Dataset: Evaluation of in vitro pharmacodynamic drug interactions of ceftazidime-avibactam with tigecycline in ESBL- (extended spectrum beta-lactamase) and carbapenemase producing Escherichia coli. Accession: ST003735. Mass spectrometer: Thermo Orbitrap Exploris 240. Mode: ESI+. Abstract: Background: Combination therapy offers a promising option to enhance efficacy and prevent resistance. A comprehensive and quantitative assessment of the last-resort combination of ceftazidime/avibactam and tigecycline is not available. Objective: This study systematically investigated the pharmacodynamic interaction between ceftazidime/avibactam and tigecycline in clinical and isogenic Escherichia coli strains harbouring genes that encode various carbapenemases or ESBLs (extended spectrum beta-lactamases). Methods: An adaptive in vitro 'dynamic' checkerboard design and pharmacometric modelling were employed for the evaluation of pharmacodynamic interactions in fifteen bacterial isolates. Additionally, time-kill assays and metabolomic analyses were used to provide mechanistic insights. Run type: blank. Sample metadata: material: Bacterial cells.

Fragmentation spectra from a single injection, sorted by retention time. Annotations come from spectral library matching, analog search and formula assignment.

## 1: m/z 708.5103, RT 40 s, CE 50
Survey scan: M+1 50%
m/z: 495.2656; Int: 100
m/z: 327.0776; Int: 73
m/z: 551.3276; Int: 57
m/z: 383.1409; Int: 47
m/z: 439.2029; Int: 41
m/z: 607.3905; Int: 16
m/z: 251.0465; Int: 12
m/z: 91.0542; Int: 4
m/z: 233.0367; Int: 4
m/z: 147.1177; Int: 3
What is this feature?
No annotation.

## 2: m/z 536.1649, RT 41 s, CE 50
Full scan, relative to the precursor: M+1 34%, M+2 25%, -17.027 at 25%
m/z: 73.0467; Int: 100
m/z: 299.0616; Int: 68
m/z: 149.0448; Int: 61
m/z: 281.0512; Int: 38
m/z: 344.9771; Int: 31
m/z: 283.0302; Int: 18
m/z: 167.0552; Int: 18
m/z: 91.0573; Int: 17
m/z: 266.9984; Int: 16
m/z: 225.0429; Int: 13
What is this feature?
No annotation.

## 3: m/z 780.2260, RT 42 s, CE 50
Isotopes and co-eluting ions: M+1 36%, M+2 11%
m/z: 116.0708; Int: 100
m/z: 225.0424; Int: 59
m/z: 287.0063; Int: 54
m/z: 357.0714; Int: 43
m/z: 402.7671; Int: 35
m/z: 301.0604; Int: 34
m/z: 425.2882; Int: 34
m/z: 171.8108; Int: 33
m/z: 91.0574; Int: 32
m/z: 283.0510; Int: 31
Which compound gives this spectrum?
Not annotated.

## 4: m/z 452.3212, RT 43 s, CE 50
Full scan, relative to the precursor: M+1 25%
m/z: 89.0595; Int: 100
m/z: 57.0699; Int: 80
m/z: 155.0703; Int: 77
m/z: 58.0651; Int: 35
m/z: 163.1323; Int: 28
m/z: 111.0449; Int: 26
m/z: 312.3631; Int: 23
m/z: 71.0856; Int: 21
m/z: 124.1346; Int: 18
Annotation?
Composition C22H46NO8+; not identified further. Estimated probability 1.00.
Assigned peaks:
- 163.1323 C8H19O3+
- 155.0703 C8H11O3+
- 111.0449 C6H7O2+
- 89.0595 C4H9O2+
- 71.0856 C5H11+
- 57.0699 C4H9+

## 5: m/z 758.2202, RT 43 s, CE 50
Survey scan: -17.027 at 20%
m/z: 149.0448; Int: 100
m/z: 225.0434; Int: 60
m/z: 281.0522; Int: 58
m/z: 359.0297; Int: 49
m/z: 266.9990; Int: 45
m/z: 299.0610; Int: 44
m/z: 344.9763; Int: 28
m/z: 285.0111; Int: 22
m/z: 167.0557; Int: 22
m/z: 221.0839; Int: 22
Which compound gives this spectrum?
Not annotated.

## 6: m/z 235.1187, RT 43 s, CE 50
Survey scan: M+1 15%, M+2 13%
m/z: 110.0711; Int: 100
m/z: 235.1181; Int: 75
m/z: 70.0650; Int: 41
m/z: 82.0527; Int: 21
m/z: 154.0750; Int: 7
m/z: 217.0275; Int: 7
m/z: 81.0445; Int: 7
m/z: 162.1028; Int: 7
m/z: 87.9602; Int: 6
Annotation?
Cyclo(his-pro), C11H14N4O2, [M+H]+, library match (level 2). SMILES O=C1NC(Cc2cnc[nH]2)C(=O)N2CCCC12. Class: Carboxylic acids and derivatives.
Assigned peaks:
- 235.1181 C11H15N4O2+ (precursor)
- 162.1028 C9H12N3+ loss of C2H3NO2
- 110.0711 C5H8N3+ histidine immonium
- 81.0445 C4H5N2+ from *Cc1cnc[nH]1
- 70.0650 C4H8N+ pyrrolinium (proline/pyrrolidine immonium)

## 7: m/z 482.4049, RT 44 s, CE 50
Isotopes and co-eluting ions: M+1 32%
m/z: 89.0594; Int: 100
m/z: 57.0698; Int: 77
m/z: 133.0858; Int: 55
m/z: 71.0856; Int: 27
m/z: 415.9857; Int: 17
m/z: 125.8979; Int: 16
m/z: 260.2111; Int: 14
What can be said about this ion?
Likely formula C25H52O7 ([M+NH4]+, ion C25H56NO7+). Estimated probability 0.92.
Structure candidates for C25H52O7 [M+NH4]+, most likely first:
- CCCCCCCCCCCCCOCCOCCOCCOCCOCCOCCO 51%
- CC(C)CCCCCCCCCCOCCOCCOCCOCCOCCOCCO 4%
- not listed 45%
Assigned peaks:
- 71.0856 C5H11+
- 57.0698 C4H9+

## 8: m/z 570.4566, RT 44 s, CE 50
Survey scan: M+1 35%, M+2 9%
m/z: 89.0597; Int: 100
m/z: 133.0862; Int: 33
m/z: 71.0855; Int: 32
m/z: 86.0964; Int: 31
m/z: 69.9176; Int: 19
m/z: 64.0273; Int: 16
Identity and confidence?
Composition C29H64NO9+; not identified further. Class: Organooxygen compounds. Estimated probability 1.00.
Assigned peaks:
- 133.0862 C6H13O3+
- 89.0597 C4H9O2+
- 71.0855 C5H11+

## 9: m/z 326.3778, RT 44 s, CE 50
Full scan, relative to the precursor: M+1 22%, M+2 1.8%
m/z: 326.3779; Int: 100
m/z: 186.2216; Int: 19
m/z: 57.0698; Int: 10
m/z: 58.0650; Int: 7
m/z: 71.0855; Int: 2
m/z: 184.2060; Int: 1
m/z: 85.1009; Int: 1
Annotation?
Composition C22H48N+; not identified further. Class: Organonitrogen compounds. Estimated probability 1.00.
Assigned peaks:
- 326.3779 C22H48N+ (precursor)
- 186.2216 C12H28N+ loss of C10H20
- 184.2060 C12H26N+ loss of C10H22
- 85.1009 C6H13+
- 71.0855 C5H11+
- 58.0650 C3H8N+
- 57.0698 C4H9+

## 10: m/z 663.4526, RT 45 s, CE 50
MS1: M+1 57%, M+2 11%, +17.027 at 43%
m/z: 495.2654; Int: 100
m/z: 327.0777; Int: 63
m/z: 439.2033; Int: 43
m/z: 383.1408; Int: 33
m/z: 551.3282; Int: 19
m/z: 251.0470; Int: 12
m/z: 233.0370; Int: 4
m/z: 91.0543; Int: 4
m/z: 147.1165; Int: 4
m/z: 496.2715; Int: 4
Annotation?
No annotation.

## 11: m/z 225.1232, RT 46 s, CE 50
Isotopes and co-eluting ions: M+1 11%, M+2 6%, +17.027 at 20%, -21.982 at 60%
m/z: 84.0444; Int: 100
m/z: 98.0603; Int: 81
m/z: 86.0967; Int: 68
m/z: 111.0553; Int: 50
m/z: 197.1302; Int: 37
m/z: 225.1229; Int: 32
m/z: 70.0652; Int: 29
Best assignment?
Composition C11H17N2O3+; not identified further. Estimated probability 1.00.
Assigned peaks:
- 225.1229 C11H17N2O3+ (precursor)
- 111.0553 C5H7N2O+ loss of C6H10O2
- 98.0603 C5H8NO+ loss of C6H9NO2
- 86.0967 C5H12N+ loss of C6H5NO3
- 84.0444 C4H6NO+ loss of C7H11NO2
- 70.0652 C4H8N+ loss of C7H9NO3

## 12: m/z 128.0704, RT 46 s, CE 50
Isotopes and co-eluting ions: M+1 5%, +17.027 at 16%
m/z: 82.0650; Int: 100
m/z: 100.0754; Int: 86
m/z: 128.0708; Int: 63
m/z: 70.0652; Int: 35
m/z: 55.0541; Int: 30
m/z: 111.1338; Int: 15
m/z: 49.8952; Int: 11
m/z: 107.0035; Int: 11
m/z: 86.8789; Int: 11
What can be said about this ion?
Composition C6H10NO2+; not identified further. Estimated probability 0.99.
Structure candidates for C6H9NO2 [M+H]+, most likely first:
- 5,6,7,7a-tetrahydro-3H-pyrrolo[1,2-c][1,3]oxazol-1-one, O=C1OCN2CCCC12 21%
- not listed 79%
Assigned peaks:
- 128.0708 C6H10NO2+ (precursor)
- 100.0754 C5H10NO+ loss of CO
- 82.0650 C5H8N+ loss of CH2O2
- 70.0652 C4H8N+ loss of C2H2O2
- 55.0541 C4H7+ loss of C2H3NO2

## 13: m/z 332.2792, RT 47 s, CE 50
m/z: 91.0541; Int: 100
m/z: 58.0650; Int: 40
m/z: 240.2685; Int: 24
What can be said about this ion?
Composition C18H38NO4+; not identified further. Class: Fatty Acyls. Estimated probability 0.99.
Assigned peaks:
- 240.2685 C16H34N+ loss of C2H4O4
- 91.0541 C7H7+

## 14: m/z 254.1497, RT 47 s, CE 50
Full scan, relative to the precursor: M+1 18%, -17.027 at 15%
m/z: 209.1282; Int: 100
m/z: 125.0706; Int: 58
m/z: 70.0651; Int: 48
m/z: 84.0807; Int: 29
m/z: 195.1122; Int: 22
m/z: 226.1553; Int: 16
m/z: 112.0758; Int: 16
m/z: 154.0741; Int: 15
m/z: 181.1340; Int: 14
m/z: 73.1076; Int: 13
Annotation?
Composition C12H20N3O3+; not identified further. Class: Carboxylic acids and derivatives. Estimated probability 0.92.
Assigned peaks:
- 226.1553 C11H20N3O2+ loss of CO
- 209.1282 C11H17N2O2+ loss of CH3NO
- 195.1122 C10H15N2O2+ loss of C2H5NO
- 181.1340 C10H17N2O+ loss of C2H3NO2
- 154.0741 C7H10N2O2+•
- 125.0706 C6H9N2O+ loss of C6H11NO2
- 112.0758 C6H10NO+ loss of C6H10N2O2
- 84.0807 C5H10N+ loss of C7H10N2O3
- 70.0651 C4H8N+ loss of C8H12N2O3

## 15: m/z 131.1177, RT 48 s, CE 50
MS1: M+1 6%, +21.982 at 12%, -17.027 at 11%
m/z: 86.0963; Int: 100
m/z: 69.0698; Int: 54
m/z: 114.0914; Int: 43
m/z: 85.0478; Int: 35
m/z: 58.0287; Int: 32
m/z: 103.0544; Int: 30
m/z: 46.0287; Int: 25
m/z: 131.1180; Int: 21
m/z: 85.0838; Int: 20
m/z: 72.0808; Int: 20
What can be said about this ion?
Likely formula C6H14N2O ([M+H]+, ion C6H15N2O+). Class: Carboxylic acids and derivatives. Estimated probability 0.97.
Structure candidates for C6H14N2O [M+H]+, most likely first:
- N-(5-aminopentyl)formamide, NCCCCCNC=O 45%
- not listed 55%
Assigned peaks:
- 131.1180 C6H15N2O+ (precursor)
- 114.0914 C6H12NO+ loss of NH3
- 86.0963 C5H12N+ loss of CH3NO
- 72.0808 C4H10N+ loss of C2H5NO
- 69.0698 C5H9+ loss of CH6N2O
- 58.0287 C2H4NO+ loss of C4H11N
- 46.0287 CH4NO+ loss of C5H11N

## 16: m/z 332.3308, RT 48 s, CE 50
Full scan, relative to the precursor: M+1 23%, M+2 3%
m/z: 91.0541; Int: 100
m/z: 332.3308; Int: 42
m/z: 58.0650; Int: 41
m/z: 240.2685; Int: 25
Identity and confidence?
Benzyl-dimethyl-tetradecylammonium, CCCCCCCCCCCCCC[N+](C)(C)Cc1ccccc1 or a close isomer (C23H42N, [M]+). Class: Benzene and substituted derivatives. Estimated probability 0.97.
Structure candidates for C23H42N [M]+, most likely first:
- Benzyl-dimethyl-tetradecylammonium, CCCCCCCCCCCCCC[N+](C)(C)Cc1ccccc1 97%
- not listed 3%
Assigned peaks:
- 332.3308 C23H42N+ (precursor)
- 240.2685 C16H34N+ loss of C7H8
- 91.0541 C7H7+
- 58.0650 C3H8N+

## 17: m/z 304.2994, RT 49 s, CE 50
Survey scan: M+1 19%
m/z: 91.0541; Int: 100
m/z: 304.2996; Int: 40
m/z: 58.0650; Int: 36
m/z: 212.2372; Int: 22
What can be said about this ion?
Benzododecinium, CCCCCCCCCCCC[N+](C)(C)Cc1ccccc1 or a close isomer (C21H38N, [M]+). Class: Benzene and substituted derivatives. Estimated probability 0.97.
Structure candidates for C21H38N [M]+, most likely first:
- Benzododecinium, CCCCCCCCCCCC[N+](C)(C)Cc1ccccc1 97%
- not listed 3%
Assigned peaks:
- 304.2996 C21H38N+ (precursor)
- 212.2372 C14H30N+ loss of C7H8
- 91.0541 C7H7+
- 58.0650 C3H8N+

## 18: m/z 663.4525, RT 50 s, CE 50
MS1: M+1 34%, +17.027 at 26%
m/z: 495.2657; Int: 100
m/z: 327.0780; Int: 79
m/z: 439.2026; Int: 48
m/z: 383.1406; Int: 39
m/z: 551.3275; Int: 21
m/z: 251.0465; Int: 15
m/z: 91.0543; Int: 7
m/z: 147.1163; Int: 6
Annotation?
Unassigned.

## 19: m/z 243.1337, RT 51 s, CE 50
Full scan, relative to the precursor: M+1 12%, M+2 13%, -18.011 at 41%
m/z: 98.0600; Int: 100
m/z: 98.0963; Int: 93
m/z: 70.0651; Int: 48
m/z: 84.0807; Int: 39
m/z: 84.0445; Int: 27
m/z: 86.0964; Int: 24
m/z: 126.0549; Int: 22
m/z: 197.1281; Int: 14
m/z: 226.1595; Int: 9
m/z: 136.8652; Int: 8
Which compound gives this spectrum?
Composition C11H19N2O4+; not identified further. Estimated probability 0.99.
Assigned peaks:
- 197.1281 C10H17N2O2+ loss of CH2O2
- 126.0549 C6H8NO2+ loss of C5H11NO2
- 98.0963 C6H12N+ loss of C5H7NO4
- 98.0600 C5H8NO+ loss of C6H11NO3
- 86.0964 C5H12N+ loss of C6H7NO4
- 84.0807 C5H10N+ loss of C6H9NO4
- 84.0445 C4H6NO+ loss of C7H13NO3
- 70.0651 C4H8N+ loss of C7H11NO4

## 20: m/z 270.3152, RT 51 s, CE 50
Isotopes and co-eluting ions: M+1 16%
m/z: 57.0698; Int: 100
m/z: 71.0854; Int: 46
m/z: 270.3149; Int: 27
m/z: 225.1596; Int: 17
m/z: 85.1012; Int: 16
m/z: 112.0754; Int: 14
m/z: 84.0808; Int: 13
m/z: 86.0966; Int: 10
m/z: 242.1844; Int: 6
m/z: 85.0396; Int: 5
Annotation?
Composition C18H40N+; not identified further. Estimated probability 0.96.
Assigned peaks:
- 270.3149 C18H40N+ (precursor)
- 86.0966 C5H12N+ loss of C13H28
- 85.1012 C6H13+ loss of C12H27N
- 71.0854 C5H11+ loss of C13H29N
- 57.0698 C4H9+

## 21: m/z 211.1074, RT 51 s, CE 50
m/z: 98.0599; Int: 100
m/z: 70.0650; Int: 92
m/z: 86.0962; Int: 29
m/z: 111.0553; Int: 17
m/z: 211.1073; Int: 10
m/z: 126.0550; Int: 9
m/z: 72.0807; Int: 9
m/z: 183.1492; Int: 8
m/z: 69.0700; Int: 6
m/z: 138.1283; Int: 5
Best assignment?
Composition C10H15N2O3+; not identified further. Estimated probability 0.99.
Structure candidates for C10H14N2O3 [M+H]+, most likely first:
- Cyclic-Pro-hyp, O=C1C2CC(O)CN2C(=O)C2CCCN12 10%
- not listed 90%
Assigned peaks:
- 211.1073 C10H15N2O3+ (precursor)
- 126.0550 C6H8NO2+ loss of C4H7NO
- 111.0553 C5H7N2O+ loss of C5H8O2
- 98.0599 C5H8NO+ loss of C5H7NO2
- 86.0962 C5H12N+ loss of C5H3NO3
- 72.0807 C4H10N+ loss of C6H5NO3
- 70.0650 C4H8N+ loss of C6H7NO3
- 69.0700 C5H9+ loss of C5H6N2O3

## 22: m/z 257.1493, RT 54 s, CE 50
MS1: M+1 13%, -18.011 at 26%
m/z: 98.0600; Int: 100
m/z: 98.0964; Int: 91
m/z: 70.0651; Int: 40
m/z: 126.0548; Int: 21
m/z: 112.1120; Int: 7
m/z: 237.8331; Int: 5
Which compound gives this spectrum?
Composition C12H21N2O4+; not identified further. Class: Carboxylic acids and derivatives. Estimated probability 0.90.
Structure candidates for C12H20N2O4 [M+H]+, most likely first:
- CCC(C)C(NC(=O)C1CCCN1C=O)C(=O)O (in silico) 6%
- CC(C)CC(NC(=O)C1CCCN1C=O)C(=O)O (in silico) 4%
- not listed 90%
Assigned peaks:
- 126.0548 C6H8NO2+ loss of C6H13NO2
- 112.1120 C7H14N+ loss of C5H7NO4
- 98.0964 C6H12N+ loss of C6H9NO4
- 98.0600 C5H8NO+ loss of C7H13NO3
- 70.0651 C4H8N+ loss of C8H13NO4

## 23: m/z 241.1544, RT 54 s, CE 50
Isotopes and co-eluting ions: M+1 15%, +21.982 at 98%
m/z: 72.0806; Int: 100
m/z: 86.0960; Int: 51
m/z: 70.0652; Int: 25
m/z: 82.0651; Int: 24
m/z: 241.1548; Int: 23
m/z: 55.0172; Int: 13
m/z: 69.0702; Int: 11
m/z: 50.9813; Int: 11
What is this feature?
Composition C12H21N2O3+; not identified further. Class: Carboxylic acids and derivatives. Estimated probability 1.00.
Assigned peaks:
- 241.1548 C12H21N2O3+ (precursor)
- 86.0960 C5H12N+ loss of C7H9NO3
- 82.0651 C5H8N+ loss of C7H13NO3
- 72.0806 C4H10N+ loss of C8H11NO3
- 70.0652 C4H8N+ loss of C8H13NO3
- 69.0702 C5H9+ loss of C7H12N2O3
- 55.0172 C3H3O+ loss of C9H18N2O2

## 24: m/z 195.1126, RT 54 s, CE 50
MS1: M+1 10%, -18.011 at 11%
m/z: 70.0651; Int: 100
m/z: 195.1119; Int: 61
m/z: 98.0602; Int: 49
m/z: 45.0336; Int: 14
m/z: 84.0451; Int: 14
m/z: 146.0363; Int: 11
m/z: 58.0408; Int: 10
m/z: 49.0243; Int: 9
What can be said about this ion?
Composition C10H15N2O2+; not identified further. Estimated probability 1.00.
Assigned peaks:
- 195.1119 C10H15N2O2+ (precursor)
- 98.0602 C5H8NO+ loss of C5H7NO
- 84.0451 C4H6NO+ loss of C6H9NO
- 70.0651 C4H8N+ loss of C6H7NO2
- 45.0336 C2H5O+ loss of C8H10N2O

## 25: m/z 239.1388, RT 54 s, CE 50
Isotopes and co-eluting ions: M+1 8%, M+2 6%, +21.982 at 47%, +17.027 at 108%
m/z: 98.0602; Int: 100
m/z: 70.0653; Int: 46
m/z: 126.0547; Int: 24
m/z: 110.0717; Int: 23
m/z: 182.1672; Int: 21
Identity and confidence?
Composition C12H19N2O3+; not identified further. Estimated probability 0.96.
Assigned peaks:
- 126.0547 C6H8NO2+ loss of C6H11NO
- 98.0602 C5H8NO+ loss of C7H11NO2
- 70.0653 C4H8N+ loss of C8H11NO3

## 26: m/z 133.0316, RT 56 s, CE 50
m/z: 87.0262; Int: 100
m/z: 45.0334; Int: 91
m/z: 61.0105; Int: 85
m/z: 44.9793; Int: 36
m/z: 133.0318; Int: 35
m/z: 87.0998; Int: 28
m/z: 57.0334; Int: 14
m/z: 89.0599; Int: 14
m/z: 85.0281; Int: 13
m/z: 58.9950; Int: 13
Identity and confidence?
Likely formula C5H8O2S ([M+H]+, ion C5H9O2S+). Estimated probability 0.91.
Structure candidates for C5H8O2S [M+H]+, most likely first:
- 3-methylsulfanyloxolan-2-one, CSC1CCOC1=O 11%
- not listed 89%
Assigned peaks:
- 133.0318 C5H9O2S+ (precursor)
- 89.0599 C4H9O2+ loss of CS
- 87.0262 C4H7S+ loss of CH2O2
- 85.0281 C4H5O2+ loss of CH4S
- 61.0105 C2H5S+ loss of C3H4O2
- 58.9950 C2H3S+ loss of C3H6O2
- 57.0334 C3H5O+ loss of C2H4OS
- 45.0334 C2H5O+ loss of C3H4OS
- 44.9793 CHS+ loss of C4H8O2

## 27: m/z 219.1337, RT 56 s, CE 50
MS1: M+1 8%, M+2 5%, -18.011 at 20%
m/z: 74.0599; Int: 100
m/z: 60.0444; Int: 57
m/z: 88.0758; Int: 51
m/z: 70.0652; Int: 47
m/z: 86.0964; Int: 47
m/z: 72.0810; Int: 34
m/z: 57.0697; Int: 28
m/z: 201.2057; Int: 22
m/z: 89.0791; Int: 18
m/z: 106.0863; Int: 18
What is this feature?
Composition C9H19N2O4+; not identified further. Class: Carboxylic acids and derivatives. Estimated probability 1.00.
Assigned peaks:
- 106.0863 C4H12NO2+ loss of C5H7NO2
- 88.0758 C4H10NO+ loss of C5H9NO3
- 86.0964 C5H12N+ loss of C4H7NO4
- 74.0599 C3H8NO+ loss of C6H11NO3
- 72.0810 C4H10N+ loss of C5H9NO4
- 70.0652 C4H8N+ loss of C5H11NO4
- 60.0444 C2H6NO+ loss of C7H13NO3
- 57.0697 C4H9+ loss of C5H10N2O4

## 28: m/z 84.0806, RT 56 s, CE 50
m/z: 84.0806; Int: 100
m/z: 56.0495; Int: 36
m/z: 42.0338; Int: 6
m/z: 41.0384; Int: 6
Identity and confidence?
Composition C5H10N+; not identified further. Estimated probability 0.99.
Structure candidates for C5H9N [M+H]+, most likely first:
- 1-Piperideine, C1=NCCCC1 5%
- Pentanenitrile, CCCCC#N 5%
- not listed 90%
Assigned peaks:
- 84.0806 C5H10N+ (precursor)
- 56.0495 C3H6N+ loss of C2H4
- 42.0338 C2H4N+ loss of C3H6
- 41.0384 C3H5+ loss of C2H5N

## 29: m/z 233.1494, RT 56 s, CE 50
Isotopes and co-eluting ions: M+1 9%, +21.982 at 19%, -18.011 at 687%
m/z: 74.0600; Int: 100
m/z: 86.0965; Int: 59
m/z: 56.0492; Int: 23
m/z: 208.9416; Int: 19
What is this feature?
Likely formula C10H20N2O4 ([M+H]+, ion C10H21N2O4+). Class: Carboxylic acids and derivatives. Estimated probability 0.99.
Structure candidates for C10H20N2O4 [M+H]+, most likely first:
- Threonylleucine, CC(C)CC(NC(=O)C(N)C(C)O)C(=O)O 11%
- Thr-Ile, CCC(C)C(NC(=O)C(N)C(C)O)C(=O)O 5%
- not listed 84%
Assigned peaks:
- 86.0965 C5H12N+ loss of C5H9NO4
- 74.0600 C3H8NO+ loss of C7H13NO3
- 56.0492 C3H6N+ loss of C7H15NO4

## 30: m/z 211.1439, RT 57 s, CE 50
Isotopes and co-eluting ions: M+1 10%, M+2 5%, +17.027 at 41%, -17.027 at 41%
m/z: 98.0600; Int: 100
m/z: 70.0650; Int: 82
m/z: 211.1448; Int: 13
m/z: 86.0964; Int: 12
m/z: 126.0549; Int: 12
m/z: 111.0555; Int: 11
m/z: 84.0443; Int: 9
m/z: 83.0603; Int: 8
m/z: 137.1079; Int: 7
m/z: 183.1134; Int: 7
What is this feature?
Composition C11H19N2O2+; not identified further. Class: Carboxylic acids and derivatives. Estimated probability 1.00.
Assigned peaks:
- 211.1448 C11H19N2O2+ (precursor)
- 183.1134 C9H15N2O2+ loss of C2H4
- 137.1079 C8H13N2+ loss of C3H6O2
- 126.0549 C6H8NO2+ loss of C5H11N
- 111.0555 C5H7N2O+ loss of C6H12O
- 98.0600 C5H8NO+ loss of C6H11NO
- 86.0964 C5H12N+ loss of C6H7NO2
- 84.0443 C4H6NO+ loss of C7H13NO
- 83.0603 C4H7N2+ loss of C7H12O2
- 70.0650 C4H8N+ loss of C7H11NO2

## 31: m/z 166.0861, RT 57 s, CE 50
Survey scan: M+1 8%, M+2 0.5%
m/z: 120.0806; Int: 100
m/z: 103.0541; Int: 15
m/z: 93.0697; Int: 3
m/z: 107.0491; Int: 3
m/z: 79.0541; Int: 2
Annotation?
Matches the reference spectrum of Phenylalanine. Formula C9H11NO2, ion [M+H]+, structure c1ccccc1CC(N)C(=O)O.
Assigned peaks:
- 120.0806 C8H10N+ loss of CH2O2
- 107.0491 C7H7O+ loss of C2H5NO
- 103.0541 C8H7+ loss of CH5NO2
- 93.0697 C7H9+ loss of C2H3NO2
- 79.0541 C6H7+ loss of C3H5NO2

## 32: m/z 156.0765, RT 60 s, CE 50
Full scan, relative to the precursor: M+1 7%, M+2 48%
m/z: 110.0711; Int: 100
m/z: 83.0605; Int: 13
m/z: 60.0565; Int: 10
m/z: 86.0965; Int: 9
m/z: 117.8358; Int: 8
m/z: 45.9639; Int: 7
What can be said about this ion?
Likely formula C6H9N3O2 ([M+H]+, ion C6H10N3O2+). Class: Carboxylic acids and derivatives. Estimated probability 0.98.
Structure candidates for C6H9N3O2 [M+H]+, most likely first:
- histidine, NC(Cc1c[nH]cn1)C(=O)O 45%
- not listed 55%
Assigned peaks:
- 110.0711 C5H8N3+ loss of CH2O2
- 83.0605 C4H7N2+ loss of C2H3NO2

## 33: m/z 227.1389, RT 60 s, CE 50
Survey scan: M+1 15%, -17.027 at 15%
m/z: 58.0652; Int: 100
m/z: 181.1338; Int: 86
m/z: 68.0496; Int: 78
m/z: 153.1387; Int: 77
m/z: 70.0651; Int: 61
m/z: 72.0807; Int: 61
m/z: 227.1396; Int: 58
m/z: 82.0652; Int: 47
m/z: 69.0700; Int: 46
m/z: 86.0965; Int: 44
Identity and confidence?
Likely formula C11H18N2O3 ([M+H]+, ion C11H19N2O3+). Class: Carboxylic acids and derivatives. Estimated probability 0.97.
Structure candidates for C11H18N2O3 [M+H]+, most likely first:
- cyclo(L-Leu-L-4-Hyp), CC(C)CC1NC(=O)C2CC(O)CN2C1=O 12%
- CC(C)CC1NC(=O)C2C(O)CCN2C1=O 10%
- CCC(C)C1NC(=O)C2C(O)CCN2C1=O 7%
- CCC(C)C1NC(=O)C2CCC(O)N2C1=O 4%
- Staphyloamide A, CCC(C)C1NC(=O)C2(O)CCCN2C1=O 4%
- not listed 63%
Assigned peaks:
- 227.1396 C11H19N2O3+ (precursor)
- 181.1338 C10H17N2O+ loss of CH2O2
- 153.1387 C9H17N2+ loss of C2H2O3
- 86.0965 C5H12N+ loss of C6H7NO3
- 82.0652 C5H8N+ loss of C6H11NO3
- 72.0807 C4H10N+ loss of C7H9NO3
- 70.0651 C4H8N+ loss of C7H11NO3
- 69.0700 C5H9+ loss of C6H10N2O3
- 68.0496 C4H6N+ loss of C7H13NO3
- 58.0652 C3H8N+ loss of C8H11NO3

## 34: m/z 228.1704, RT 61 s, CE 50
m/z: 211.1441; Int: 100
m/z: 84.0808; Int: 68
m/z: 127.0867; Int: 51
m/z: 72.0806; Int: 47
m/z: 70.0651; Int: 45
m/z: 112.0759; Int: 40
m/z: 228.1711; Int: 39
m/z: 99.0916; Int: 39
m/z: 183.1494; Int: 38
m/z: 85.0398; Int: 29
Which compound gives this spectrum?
Composition C11H22N3O2+; not identified further. Class: Carboxylic acids and derivatives. Estimated probability 0.97.
Structure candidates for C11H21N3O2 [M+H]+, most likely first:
- 3-(4-aminobutyl)-6-propan-2-ylpiperazine-2,5-dione, CC(C)C1NC(=O)C(CCCCN)NC1=O (in silico) 10%
- not listed 90%
Assigned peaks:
- 228.1711 C11H22N3O2+ (precursor)
- 211.1441 C11H19N2O2+ loss of NH3
- 183.1494 C10H19N2O+ loss of CH3NO
- 127.0867 C6H11N2O+ loss of C5H11NO
- 112.0759 C6H10NO+ loss of C5H12N2O
- 99.0916 C5H11N2+ loss of C6H11NO2
- 85.0398 C3H5N2O+ loss of C8H17NO
- 84.0808 C5H10N+ loss of C6H12N2O2
- 72.0806 C4H10N+ loss of C7H12N2O2
- 70.0651 C4H8N+ loss of C7H14N2O2

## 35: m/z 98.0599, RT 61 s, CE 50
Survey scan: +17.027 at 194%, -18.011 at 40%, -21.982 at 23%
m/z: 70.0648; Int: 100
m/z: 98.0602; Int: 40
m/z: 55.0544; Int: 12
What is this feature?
Composition C5H8NO+; not identified further. Estimated probability 1.00.
Structure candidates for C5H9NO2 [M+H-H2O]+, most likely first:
- Proline, O=C(O)C1CCCN1 14%
- not listed 86%
Assigned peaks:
- 98.0602 C5H8NO+ (precursor)
- 70.0648 C4H8N+ loss of CO
- 55.0544 C4H7+ loss of HNCO

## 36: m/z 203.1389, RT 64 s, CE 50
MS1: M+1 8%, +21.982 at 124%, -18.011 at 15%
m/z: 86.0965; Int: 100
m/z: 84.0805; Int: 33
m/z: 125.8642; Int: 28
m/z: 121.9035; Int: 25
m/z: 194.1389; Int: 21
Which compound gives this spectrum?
Composition C9H19N2O3+; not identified further. Estimated probability 0.93.
Assigned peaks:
- 86.0965 C5H12N+ loss of C4H7NO3
- 84.0805 C5H10N+ loss of C4H9NO3

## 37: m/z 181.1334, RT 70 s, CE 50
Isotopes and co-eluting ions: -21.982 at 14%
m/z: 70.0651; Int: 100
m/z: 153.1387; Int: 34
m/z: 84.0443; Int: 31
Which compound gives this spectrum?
Composition C10H17N2O+; not identified further. Estimated probability 1.00.
Assigned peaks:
- 153.1387 C9H17N2+ loss of CO
- 84.0443 C4H6NO+ loss of C6H11N
- 70.0651 C4H8N+ loss of C6H9NO

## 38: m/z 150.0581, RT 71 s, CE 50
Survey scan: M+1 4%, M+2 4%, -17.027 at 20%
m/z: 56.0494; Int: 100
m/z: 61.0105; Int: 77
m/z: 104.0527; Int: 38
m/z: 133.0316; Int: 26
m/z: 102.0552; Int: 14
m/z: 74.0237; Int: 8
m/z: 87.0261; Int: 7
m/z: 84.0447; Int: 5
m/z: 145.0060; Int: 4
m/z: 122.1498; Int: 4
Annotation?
Level 2: Methionine | C5H11NO2S | [M+H]+ | CSCCC(N)C(=O)O.
Assigned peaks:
- 133.0316 C5H9O2S+ loss of NH3
- 104.0527 C4H10NS+ loss of CH2O2
- 102.0552 C4H8NO2+ loss of CH4S
- 87.0261 C4H7S+ loss of CH5NO2
- 84.0447 C4H6NO+ loss of CH6OS
- 61.0105 C2H5S+ loss of C3H7NO2
- 56.0494 C3H6N+ loss of C2H6O2S
